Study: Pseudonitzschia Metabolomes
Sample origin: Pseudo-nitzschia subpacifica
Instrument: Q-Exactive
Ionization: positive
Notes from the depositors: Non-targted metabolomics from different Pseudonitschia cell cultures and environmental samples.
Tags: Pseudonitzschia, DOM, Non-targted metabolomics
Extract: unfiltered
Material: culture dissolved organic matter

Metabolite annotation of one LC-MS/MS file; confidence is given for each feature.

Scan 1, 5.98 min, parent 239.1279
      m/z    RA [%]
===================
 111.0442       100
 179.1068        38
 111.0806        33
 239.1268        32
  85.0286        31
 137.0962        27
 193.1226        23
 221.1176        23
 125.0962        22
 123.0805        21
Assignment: Likely formula C13H18O4 ([M+H]+, ion C13H19O4+).
Assigned peaks: 239.1268: precursor; 221.1176: C13H17O3+ (loss of H2O); 193.1226: C12H17O2+ (loss of CH2O2); 179.1068: C11H15O2+ (loss of C2H4O2); 137.0962: C9H13O+ (loss of C4H6O3); 125.0962: C8H13O+ (loss of C5H6O3); 123.0805: C8H11O+ (loss of C5H8O3); 111.0806: C7H11O+ (loss of C6H8O3); 111.0442: C6H7O2+ (loss of C7H12O2); 85.0286: C4H5O2+ (loss of C9H14O2)

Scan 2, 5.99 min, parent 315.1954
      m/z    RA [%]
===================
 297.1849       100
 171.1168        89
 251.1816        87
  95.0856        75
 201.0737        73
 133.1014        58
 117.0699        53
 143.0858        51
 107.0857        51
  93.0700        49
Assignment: The ion is C20H27O3+.
Assigned peaks: 297.1849: C20H25O2+ (loss of H2O); 171.1168: C13H15+ (loss of C7H12O3); 143.0858: C11H11+ (loss of C9H16O3); 133.1014: C10H13+ (loss of C10H14O3); 117.0699: C9H9+ (loss of C11H18O3); 107.0857: C8H11+; 95.0856: C7H11+; 93.0700: C7H9+

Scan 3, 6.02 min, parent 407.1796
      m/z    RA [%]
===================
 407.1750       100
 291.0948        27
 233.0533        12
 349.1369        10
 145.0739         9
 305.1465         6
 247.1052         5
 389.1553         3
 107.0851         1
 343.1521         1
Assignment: Unknown.

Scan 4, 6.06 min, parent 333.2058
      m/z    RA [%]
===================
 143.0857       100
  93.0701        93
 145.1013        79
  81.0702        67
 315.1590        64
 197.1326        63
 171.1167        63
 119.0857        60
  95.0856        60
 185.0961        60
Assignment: The ion is C20H29O4+.
Assigned peaks: 197.1326: C15H17+ (loss of C5H12O4); 185.0961: C13H13O+ (loss of C7H16O3); 171.1167: C13H15+ (loss of C7H14O4); 145.1013: C11H13+ (loss of C9H16O4); 143.0857: C11H11+ (loss of C9H18O4); 119.0857: C9H11+; 95.0856: C7H11+; 93.0701: C7H9+; 81.0702: C6H9+

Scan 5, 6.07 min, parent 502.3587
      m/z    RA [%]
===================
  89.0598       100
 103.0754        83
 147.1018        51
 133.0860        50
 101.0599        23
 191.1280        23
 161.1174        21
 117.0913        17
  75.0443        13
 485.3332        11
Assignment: Likely formula C23H48O10 ([M+NH4]+, ion C23H52NO10+).
Assigned peaks: 485.3332: C23H49O10+ (loss of NH3); 191.1280: C9H19O4+; 161.1174: C8H17O3+; 147.1018: C7H15O3+; 133.0860: C6H13O3+; 117.0913: C6H13O2+; 103.0754: C5H11O2+; 101.0599: C5H9O2+; 89.0598: C4H9O2+; 75.0443: C3H7O2+
